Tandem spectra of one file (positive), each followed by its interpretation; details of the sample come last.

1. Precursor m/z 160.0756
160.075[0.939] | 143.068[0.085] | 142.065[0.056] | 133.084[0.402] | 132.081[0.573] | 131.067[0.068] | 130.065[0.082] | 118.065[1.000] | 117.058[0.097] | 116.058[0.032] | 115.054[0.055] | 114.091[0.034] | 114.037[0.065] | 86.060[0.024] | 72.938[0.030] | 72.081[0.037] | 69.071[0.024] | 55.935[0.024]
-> Ion C10H10NO+, likely [M+H]+ of C10H9NO; structure open. Class: Indoles and derivatives. Retention time: 4.9 min.
Ranked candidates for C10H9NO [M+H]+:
Indole-3-acetaldehyde, O=CCc1c[nH]c2ccccc12, p=28%
something else, p=72%
Peak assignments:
160.075 C10H10NO+ precursor
142.065 C10H8N+ (H2O lost)
132.081 C9H10N+ (CO lost)
130.065 C9H8N+ (CH2O lost)
118.065 C8H8N+ (C2H2O lost)
115.054 C9H7+ (CH3NO lost)

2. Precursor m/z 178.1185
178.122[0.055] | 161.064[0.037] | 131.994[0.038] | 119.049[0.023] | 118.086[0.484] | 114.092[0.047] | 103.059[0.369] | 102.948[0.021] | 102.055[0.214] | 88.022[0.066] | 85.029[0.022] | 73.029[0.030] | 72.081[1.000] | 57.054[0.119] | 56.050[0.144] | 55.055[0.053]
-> Ion formula C6H16N3O3+; adduct and structure open. Class: Carboxylic acids and derivatives. Retention time: 1.2 min.
Ranked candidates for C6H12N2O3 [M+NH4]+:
N-carbamoyl-valine, CC(C)C(NC(N)=O)C(=O)O, p=38%
something else, p=62%
Peak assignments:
118.086 C5H12NO2+ (CH4N2O lost)
102.055 C4H8NO2+ (C2H8N2O lost)
72.081 C4H10N+ (C2H6N2O3 lost)
56.050 C3H6N+ (C3H10N2O3 lost)
55.055 C4H7+ (C2H9N3O3 lost)

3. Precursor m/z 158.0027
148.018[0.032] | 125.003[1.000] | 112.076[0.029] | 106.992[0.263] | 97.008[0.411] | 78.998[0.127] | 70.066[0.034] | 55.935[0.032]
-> Unknown. Retention time: 4.8 min.

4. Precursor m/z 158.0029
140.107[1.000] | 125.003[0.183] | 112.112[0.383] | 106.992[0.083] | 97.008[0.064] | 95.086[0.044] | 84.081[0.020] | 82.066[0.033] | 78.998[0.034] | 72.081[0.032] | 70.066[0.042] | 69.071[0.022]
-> No annotation. Retention time: 5.0 min.

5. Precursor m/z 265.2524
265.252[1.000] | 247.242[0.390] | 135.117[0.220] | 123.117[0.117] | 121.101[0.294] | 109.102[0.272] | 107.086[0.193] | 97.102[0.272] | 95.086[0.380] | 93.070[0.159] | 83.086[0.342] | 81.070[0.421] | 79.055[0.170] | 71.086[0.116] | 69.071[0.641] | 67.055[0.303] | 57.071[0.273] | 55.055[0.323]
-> Ion formula C18H33O+; adduct and structure open. Class: Fatty Acyls. Retention time: 4.4 min.
Peak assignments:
265.252 C18H33O+ precursor
135.117 C10H15+ (C8H18O lost)
123.117 C9H15+ (C9H18O lost)
121.101 C9H13+ (C9H20O lost)
109.102 C8H13+ (C10H20O lost)
107.086 C8H11+ (C10H22O lost)
97.102 C7H13+ (C11H20O lost)
95.086 C7H11+ (C11H22O lost)
93.070 C7H9+ (C11H24O lost)
83.086 C6H11+ (C12H22O lost)
81.070 C6H9+ (C12H24O lost)
79.055 C6H7+ (C12H26O lost)
71.086 C5H11+ (C13H22O lost)
69.071 C5H9+ (C13H24O lost)
67.055 C5H7+ (C13H26O lost)
57.071 C4H9+
55.055 C4H7+

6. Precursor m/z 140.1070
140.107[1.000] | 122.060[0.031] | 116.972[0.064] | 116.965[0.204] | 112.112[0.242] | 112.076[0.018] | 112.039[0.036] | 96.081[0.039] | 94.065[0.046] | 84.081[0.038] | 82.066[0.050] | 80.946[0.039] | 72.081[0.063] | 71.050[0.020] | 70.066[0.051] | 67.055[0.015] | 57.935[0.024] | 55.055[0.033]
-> Ion formula C8H14NO+; adduct and structure open. Retention time: 5.0 min.
Peak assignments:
140.107 C8H14NO+ precursor
112.112 C7H14N+ (CO lost)
112.076 C6H10NO+ (C2H4 lost)
96.081 C6H10N+ (C2H4O lost)
94.065 C6H8N+ (C2H6O lost)
84.081 C5H10N+ (C3H4O lost)
82.066 C5H8N+ (C3H6O lost)
72.081 C4H10N+ (C4H4O lost)
71.050 C4H7O+ (C4H7N lost)
70.066 C4H8N+ (C4H6O lost)
67.055 C5H7+ (C3H7NO lost)
55.055 C4H7+ (C4H7NO lost)

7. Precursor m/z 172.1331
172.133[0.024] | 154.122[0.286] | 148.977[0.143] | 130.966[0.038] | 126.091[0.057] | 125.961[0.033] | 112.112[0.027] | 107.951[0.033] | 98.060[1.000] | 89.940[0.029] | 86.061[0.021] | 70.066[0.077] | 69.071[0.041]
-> Ion C9H18NO2+, likely [M+H]+ of C9H17NO2; structure open. Retention time: 5.1 min.
Peak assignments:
172.133 C9H18NO2+ precursor
154.122 C9H16NO+ (H2O lost)
126.091 C7H12NO+ (C2H6O lost)
98.060 C5H8NO+ (C4H10O lost)
70.066 C4H8N+ (C5H10O2 lost)
69.071 C5H9+ (C4H9NO2 lost)

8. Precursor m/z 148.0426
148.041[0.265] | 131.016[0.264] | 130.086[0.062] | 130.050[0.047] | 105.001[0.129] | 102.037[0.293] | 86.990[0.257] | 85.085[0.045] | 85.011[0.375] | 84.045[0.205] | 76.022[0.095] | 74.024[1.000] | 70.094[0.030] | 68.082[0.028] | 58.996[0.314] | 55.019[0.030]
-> Ion formula C5H10NO2S+; adduct and structure open. Class: Carboxylic acids and derivatives. Retention time: 1.3 min.
Peak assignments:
148.041 C5H10NO2S+ precursor
131.016 C5H7O2S+ (NH3 lost)
105.001 C3H5O2S+ (C2H5N lost)
102.037 C4H8NS+ (CH2O2 lost)
86.990 C3H3OS+ (C2H7NO lost)
85.011 C4H5S+ (CH5NO2 lost)
84.045 C4H6NO+ (CH4OS lost)
76.022 C2H6NS+ (C3H4O2 lost)
74.024 C2H4NO2+ (C3H6S lost)
58.996 C2H3S+ (C3H7NO2 lost)

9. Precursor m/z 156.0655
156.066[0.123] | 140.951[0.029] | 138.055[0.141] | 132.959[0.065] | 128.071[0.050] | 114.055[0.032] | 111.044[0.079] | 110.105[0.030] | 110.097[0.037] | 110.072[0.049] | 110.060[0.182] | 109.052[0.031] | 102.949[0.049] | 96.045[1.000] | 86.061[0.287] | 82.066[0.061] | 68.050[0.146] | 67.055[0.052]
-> Ion formula C7H10NO3+; adduct and structure open. Retention time: 4.2 min.
Ranked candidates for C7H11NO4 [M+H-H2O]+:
4-amino-5,6-dioxoheptanoic acid, CC(=O)C(=O)C(N)CCC(=O)O, p=17%
CC(=O)C(=O)NCCCC(=O)O (in silico), p=3%
something else, p=80%
Peak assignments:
156.066 C7H10NO3+ precursor
138.055 C7H8NO2+ (H2O lost)
128.071 C6H10NO2+ (CO lost)
111.044 C6H7O2+ (CH3NO lost)
110.060 C6H8NO+ (CH2O2 lost)
96.045 C5H6NO+ (C2H4O2 lost)
86.061 C4H8NO+ (C3H2O2 lost)
82.066 C5H8N+ (C2H2O3 lost)
68.050 C4H6N+ (C3H4O3 lost)
67.055 C5H7+ (C2H3NO3 lost)

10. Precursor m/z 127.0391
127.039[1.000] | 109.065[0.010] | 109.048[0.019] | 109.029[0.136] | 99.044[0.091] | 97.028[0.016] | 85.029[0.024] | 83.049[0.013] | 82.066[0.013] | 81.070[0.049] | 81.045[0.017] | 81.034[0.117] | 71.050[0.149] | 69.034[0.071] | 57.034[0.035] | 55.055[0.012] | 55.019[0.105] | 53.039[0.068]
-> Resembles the [M+H]+ spectrum of 4-Hydroxy-2,5-Dimethylfuran-3(2h)-One (CC1=C(O)C(=O)C(C)O1, m/z 129.0546); the precursor differs by -H2. That gives C6H6O3 ([M+H]+). Suggests two fewer hydrogens (one more ring or double bond). Treat the relationship as a lead only. Retention time: 1.8 min.
Peak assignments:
127.039 C6H7O3+ precursor
109.029 C6H5O2+ (H2O lost)
99.044 C5H7O2+ (CO lost)
85.029 C4H5O2+ (C2H2O lost)
83.049 C5H7O+ (CO2 lost)
81.034 C5H5O+ (CH2O2 lost)
71.050 C4H7O+ (C2O2 lost)
69.034 C4H5O+ (C2H2O2 lost)
57.034 C3H5O+ (C3H2O2 lost)
55.055 C4H7+ (C2O3 lost)
55.019 C3H3O+ (C3H4O2 lost)
53.039 C4H5+ (C2H2O3 lost)

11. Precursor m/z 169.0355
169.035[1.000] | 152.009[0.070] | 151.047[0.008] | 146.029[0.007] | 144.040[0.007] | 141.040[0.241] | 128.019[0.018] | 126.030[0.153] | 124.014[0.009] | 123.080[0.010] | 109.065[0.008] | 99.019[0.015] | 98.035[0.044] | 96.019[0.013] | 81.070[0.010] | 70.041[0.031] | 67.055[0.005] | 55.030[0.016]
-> Putatively Uric acid (C5H4N4O3, [M+H]+): O=c1[nH]c(=O)c2[nH]c(=O)[nH]c2[nH]1 Regioisomers cannot be ruled out by MS2. Retention time: 1.4 min.
Peak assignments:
169.035 C5H5N4O3+ precursor
141.040 C4H5N4O2+ (CO lost)
126.030 C4H4N3O2+ (HNCO lost)
124.014 C4H2N3O2+ (CH3NO lost)
99.019 C3H3N2O2+ (C2H2N2O lost)
98.035 C3H4N3O+ (C2HNO2 lost)
96.019 C3H2N3O+ (C2H3NO2 lost)
55.030 C2H3N2+ (C3H2N2O3 lost)

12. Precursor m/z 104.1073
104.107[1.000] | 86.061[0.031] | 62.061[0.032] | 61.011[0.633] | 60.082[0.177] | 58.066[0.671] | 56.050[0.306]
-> C5H14NO, seen as [M]+; assigned to Choline, C[N+](C)(C)CCO. Class: Organonitrogen compounds. Retention time: 1.3 min.
Ranked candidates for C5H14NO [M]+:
Choline, C[N+](C)(C)CCO, p=94%
something else, p=6%
Peak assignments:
104.107 C5H14NO+ precursor
62.061 C2H8NO+ (C3H6 lost)
60.082 C3H10N+ protonated trimethylamine
58.066 C3H8N+ dimethyliminium
56.050 C3H6N+ (C2H8O lost)

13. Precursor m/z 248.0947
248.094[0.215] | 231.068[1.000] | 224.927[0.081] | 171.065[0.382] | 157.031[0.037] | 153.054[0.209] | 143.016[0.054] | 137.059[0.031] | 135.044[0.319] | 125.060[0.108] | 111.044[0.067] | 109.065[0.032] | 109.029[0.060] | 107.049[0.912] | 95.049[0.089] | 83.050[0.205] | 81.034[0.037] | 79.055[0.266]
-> Ion formula C10H18NO4S+; adduct and structure open. Retention time: 4.8 min.
Peak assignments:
248.094 C10H18NO4S+ precursor
231.068 C10H15O4S+ (NH3 lost)
171.065 C8H11O4+ (C2H7NS lost)
153.054 C8H9O3+ (C2H9NOS lost)
143.016 C6H7O2S+ (C4H11NO2 lost)
135.044 C8H7O2+ (C2H11NO2S lost)
125.060 C7H9O2+ (C3H9NO2S lost)
111.044 C6H7O2+ (C4H11NO2S lost)
109.029 C6H5O2+ (C4H13NO2S lost)
107.049 C7H7O+ (C3H11NO3S lost)
95.049 C6H7O+ (C4H11NO3S lost)
83.050 C5H7O+ (C5H11NO3S lost)
79.055 C6H7+ (C4H11NO4S lost)

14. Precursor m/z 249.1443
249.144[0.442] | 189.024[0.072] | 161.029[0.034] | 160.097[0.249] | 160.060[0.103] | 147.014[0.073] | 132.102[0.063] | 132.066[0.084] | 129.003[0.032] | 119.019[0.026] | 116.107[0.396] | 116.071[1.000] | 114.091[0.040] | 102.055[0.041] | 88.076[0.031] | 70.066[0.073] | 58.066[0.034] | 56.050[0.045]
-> Ion formula C10H21N2O5+; adduct and structure open. Class: Carboxylic acids and derivatives. Retention time: 1.1 min.
Peak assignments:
249.144 C10H21N2O5+ precursor
160.097 C7H14NO3+ (C3H7NO2 lost)
160.060 C6H10NO4+ (C4H11NO lost)
132.102 C6H14NO2+ (C4H7NO3 lost)
132.066 C5H10NO3+ (C5H11NO2 lost)
116.107 C6H14NO+ (C4H7NO4 lost)
116.071 C5H10NO2+ (C5H11NO3 lost)
114.091 C6H12NO+ (C4H9NO4 lost)
102.055 C4H8NO2+ (C6H13NO3 lost)
70.066 C4H8N+ (C6H13NO5 lost)
56.050 C3H6N+ (C7H15NO5 lost)

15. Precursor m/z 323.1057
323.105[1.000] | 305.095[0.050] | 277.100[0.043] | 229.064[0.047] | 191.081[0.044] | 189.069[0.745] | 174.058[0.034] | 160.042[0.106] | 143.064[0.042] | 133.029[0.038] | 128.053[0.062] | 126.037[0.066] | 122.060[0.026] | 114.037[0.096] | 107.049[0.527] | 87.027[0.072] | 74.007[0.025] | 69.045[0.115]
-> Ion C15H19N2O4S+, likely [M+H]+ of C15H18N2O4S; structure open. Retention time: 4.7 min.
Peak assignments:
323.105 C15H19N2O4S+ precursor
229.064 C9H13N2O3S+ (C6H6O lost)
191.081 C10H11N2O2+ (C5H8O2S lost)
189.069 C7H13N2O2S+ (C8H6O2 lost)
174.058 C7H12NO2S+ (C8H7NO2 lost)
160.042 C6H10NO2S+ (C9H9NO2 lost)
143.064 C6H11N2S+ (C9H8O4 lost)
133.029 C8H5O2+ (C7H14N2O2S lost)
128.053 C6H10NS+ (C9H9NO4 lost)
126.037 C6H8NS+ (C9H11NO4 lost)
114.037 C5H8NS+
107.049 C7H7O+
87.027 C4H7S+
69.045 C3H5N2+

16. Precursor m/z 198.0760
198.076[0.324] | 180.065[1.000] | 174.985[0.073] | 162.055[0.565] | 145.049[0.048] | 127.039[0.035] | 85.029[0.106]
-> Ion C9H12NO4+, likely [M+H]+ of C9H11NO4; structure open. Class: Benzene and substituted derivatives. Retention time: 4.2 min.
Ranked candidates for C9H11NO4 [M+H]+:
O=C(O)c1ccc(O)c(NCCO)c1 (in silico), p=20%
2-hydroxy-5-(2-hydroxyethylamino)benzoic acid, O=C(O)c1cc(NCCO)ccc1O, p=5%
something else, p=75%
Peak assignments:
198.076 C9H12NO4+ precursor
180.065 C9H10NO3+ (H2O lost)
162.055 C9H8NO2+ (2 H2O lost)
145.049 C6H9O4+ (C3H3N lost)
85.029 C4H5O2+ (C5H7NO2 lost)

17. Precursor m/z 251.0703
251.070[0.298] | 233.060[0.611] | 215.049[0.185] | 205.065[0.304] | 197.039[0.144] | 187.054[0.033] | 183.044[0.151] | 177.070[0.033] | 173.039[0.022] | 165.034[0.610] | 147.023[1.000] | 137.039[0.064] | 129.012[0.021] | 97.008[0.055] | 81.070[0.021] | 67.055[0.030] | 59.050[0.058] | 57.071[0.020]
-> Level 4: C16H11O3+. Retention time: 2.6 min.
Peak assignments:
251.070 C16H11O3+ precursor
233.060 C16H9O2+ (H2O lost)
205.065 C15H9O+ (CH2O2 lost)
183.044 C12H7O2+ (C4H4O lost)

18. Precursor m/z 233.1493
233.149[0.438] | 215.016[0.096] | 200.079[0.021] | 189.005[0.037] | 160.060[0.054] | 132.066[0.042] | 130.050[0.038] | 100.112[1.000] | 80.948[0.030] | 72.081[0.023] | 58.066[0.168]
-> Ion formula C10H21N2O4+; adduct and structure open. Retention time: 1.3 min.
Ranked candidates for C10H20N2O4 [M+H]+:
2-[carboxymethyl-[2-(diethylamino)ethyl]amino]acetic acid, CCN(CC)CCN(CC(=O)O)CC(=O)O, p=12%
something else, p=88%
Peak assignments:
233.149 C10H21N2O4+ precursor
160.060 C6H10NO4+ (C4H11N lost)
132.066 C5H10NO3+ (C5H11NO lost)
100.112 C6H14N+ (C4H7NO4 lost)
58.066 C3H8N+ (C7H13NO4 lost)

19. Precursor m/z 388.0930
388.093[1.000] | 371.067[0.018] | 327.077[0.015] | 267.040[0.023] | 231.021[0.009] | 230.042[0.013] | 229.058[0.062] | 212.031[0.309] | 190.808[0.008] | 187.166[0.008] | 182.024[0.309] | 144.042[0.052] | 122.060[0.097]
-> C16H19N3O5S, seen as [M+Na]+. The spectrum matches Amoxicillin, CC1(C)SC2C(NC(=O)C(N)c3ccc(O)cc3)C(=O)N2C1C(=O)O (MSI level 2). Regioisomers cannot be ruled out by MS2. (Organoheterocyclic compounds > Lactams). Retention time: 4.7 min.
Peak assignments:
388.093 C16H19N3NaO5S+ precursor
371.067 C16H16N2NaO5S+ (NH3 lost)
327.077 C15H16N2NaO3S+ (CH3NO2 lost)
230.042 C10H9NNaO4+ (C6H10N2OS lost)
229.058 C10H10N2NaO3+ (C6H9NO2S lost)
144.042 C7H7NNaO+
122.060 C7H8NO+

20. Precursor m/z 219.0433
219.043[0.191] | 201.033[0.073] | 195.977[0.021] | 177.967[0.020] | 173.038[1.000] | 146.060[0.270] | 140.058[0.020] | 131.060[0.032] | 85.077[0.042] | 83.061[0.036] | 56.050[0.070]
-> Ion formula C7H11N2O4S+; adduct and structure open. Retention time: 4.9 min.
Peak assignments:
219.043 C7H11N2O4S+ precursor
201.033 C7H9N2O3S+ (H2O lost)
173.038 C6H9N2O2S+ (CH2O2 lost)
85.077 C4H9N2+ (C3H2O4S lost)
56.050 C3H6N+ (C4H5NO4S lost)

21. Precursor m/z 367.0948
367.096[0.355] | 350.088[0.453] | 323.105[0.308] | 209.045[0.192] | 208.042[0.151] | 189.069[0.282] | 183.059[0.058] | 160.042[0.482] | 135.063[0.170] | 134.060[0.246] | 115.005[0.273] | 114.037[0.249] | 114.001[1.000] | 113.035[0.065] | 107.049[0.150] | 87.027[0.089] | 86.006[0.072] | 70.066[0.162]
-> Ion C16H19N2O6S+, likely [M+H]+ of C16H18N2O6S; structure open. Retention time: 4.7 min.
Ranked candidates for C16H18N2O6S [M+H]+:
CC1(C)SC2C(NC(=O)C(O)c3ccc(O)cc3)C(=O)N2C1C(=O)O (in silico), p=16%
4-Hydroxypenicillin V, CC1(C)SC2C(NC(=O)COc3ccc(O)cc3)C(=O)N2C1C(=O)O, p=3%
something else, p=81%
Peak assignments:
367.096 C16H19N2O6S+ precursor
209.045 C10H9O5+ (C6H10N2OS lost)
208.042 C10H10NO2S+ (C6H9NO4 lost)
189.069 C7H13N2O2S+ (C9H6O4 lost)
183.059 C8H11N2OS+ (C8H8O5 lost)
160.042 C6H10NO2S+
134.060 C8H8NO+
114.037 C5H8NS+
114.001 C4H4NOS+
113.035 C4H5N2O2+
107.049 C7H7O+
87.027 C4H7S+
86.006 C3H4NS+
70.066 C4H8N+

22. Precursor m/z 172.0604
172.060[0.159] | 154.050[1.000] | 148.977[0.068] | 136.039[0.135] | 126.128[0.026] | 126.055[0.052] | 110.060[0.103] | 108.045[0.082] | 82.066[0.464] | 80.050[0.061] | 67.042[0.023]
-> Ion formula C7H10NO4+; adduct and structure open. Retention time: 2.0 min.
Peak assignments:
172.060 C7H10NO4+ precursor
154.050 C7H8NO3+ (H2O lost)
136.039 C7H6NO2+ (2 H2O lost)
126.055 C6H8NO2+ (CH2O2 lost)
110.060 C6H8NO+ (CH2O3 lost)
108.045 C6H6NO+ (CH2O2 + H2O lost)
82.066 C5H8N+ (C2H2O4 lost)
80.050 C5H6N+ (C2H4O4 lost)

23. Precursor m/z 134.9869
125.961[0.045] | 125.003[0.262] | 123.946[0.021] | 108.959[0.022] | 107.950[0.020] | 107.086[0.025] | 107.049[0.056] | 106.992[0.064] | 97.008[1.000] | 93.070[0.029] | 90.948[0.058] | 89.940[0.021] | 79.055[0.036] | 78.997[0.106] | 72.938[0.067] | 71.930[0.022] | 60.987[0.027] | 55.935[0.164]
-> No annotation. Retention time: 3.3 min.

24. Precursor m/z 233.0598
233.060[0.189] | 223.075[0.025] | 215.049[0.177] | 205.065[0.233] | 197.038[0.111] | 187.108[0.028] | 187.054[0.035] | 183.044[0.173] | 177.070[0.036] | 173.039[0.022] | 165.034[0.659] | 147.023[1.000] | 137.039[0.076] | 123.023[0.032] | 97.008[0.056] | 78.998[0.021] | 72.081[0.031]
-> Level 4: C16H9O2+. Retention time: 2.5 min.
Peak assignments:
233.060 C16H9O2+ precursor
205.065 C15H9O+ (CO lost)
183.044 C12H7O2+ (C4H2 lost)

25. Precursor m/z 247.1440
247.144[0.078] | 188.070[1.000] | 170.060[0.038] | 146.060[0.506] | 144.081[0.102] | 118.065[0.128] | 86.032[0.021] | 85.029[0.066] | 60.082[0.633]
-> Neutral formula C14H18N2O2 ([M+H]+); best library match Hypaphorine, SMILES c1cccc2c(CC(C(=O)[O-])[N+](C)(C)C)c[nH]c12. Retention time: 5.1 min.
Peak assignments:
247.144 C14H19N2O2+ precursor
188.070 C11H10NO2+ (C3H9N lost)
170.060 C11H8NO+ (C3H11NO lost)
146.060 C9H8NO+ (C5H11NO lost)
144.081 C10H10N+ (C4H9NO2 lost)
118.065 C8H8N+ (C6H11NO2 lost)
60.082 C3H10N+ protonated trimethylamine

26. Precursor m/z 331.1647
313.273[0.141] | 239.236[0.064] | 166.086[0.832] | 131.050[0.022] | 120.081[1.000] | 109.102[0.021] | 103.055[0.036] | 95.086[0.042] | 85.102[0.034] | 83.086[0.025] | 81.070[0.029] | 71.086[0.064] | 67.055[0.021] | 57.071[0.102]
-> Ion formula C18H23N2O4+; adduct and structure open. Class: Carboxylic acids and derivatives. Retention time: 4.7 min.
Peak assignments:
166.086 C9H12NO2+ (C9H11NO2 lost)
120.081 C8H10N+
95.086 C7H11+
71.086 C5H11+
57.071 C4H9+

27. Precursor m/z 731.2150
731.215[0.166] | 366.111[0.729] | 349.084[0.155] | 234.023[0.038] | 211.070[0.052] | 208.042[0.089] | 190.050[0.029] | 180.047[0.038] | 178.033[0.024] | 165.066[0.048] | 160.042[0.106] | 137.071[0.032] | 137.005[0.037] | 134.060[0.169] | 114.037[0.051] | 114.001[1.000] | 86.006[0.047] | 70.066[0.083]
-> Ion formula C32H39N6O10S2+; adduct and structure open. Retention time: 4.7 min.
Peak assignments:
731.215 C32H39N6O10S2+ precursor
208.042 C10H10NO2S+
165.066 C8H9N2O2+
160.042 C6H10NO2S+
134.060 C8H8NO+
114.037 C5H8NS+
114.001 C4H4NOS+
86.006 C3H4NS+
70.066 C4H8N+

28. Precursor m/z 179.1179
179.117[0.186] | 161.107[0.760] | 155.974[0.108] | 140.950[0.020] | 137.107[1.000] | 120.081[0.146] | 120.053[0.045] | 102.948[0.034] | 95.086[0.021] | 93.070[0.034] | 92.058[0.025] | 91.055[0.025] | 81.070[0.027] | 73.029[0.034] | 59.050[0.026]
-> Ion formula C10H15N2O+; adduct and structure open. Retention time: 5.0 min.
Peak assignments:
179.117 C10H15N2O+ precursor
161.107 C10H13N2+ (H2O lost)
137.107 C8H13N2+ (C2H2O lost)
120.081 C8H10N+ (C2H5NO lost)

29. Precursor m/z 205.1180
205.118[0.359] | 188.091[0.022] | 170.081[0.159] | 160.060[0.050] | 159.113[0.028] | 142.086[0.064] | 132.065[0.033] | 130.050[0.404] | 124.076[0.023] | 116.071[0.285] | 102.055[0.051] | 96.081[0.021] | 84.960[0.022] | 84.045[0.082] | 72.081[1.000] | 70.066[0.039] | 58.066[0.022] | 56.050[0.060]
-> Ion C8H17N2O4+, likely [M+H]+ of C8H16N2O4; structure open. Class: Carboxylic acids and derivatives. Retention time: 1.0 min.
Peak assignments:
205.118 C8H17N2O4+ precursor
170.081 C8H12NO3+ (H2O + NH3 lost)
160.060 C6H10NO4+ (C2H7N lost)
142.086 C7H12NO2+ (CH5NO2 lost)
130.050 C5H8NO3+ (C3H9NO lost)
116.071 C5H10NO2+ (C3H7NO2 lost)
102.055 C4H8NO2+ (C4H9NO2 lost)
84.045 C4H6NO+ (C4H11NO3 lost)
72.081 C4H10N+ (C4H7NO4 lost)
56.050 C3H6N+ (C5H11NO4 lost)

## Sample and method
Sample origin: Homo sapiens
Study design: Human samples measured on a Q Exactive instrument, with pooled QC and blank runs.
Method: Q Exactive
Title: data grenoble-08-06-2020-blabla
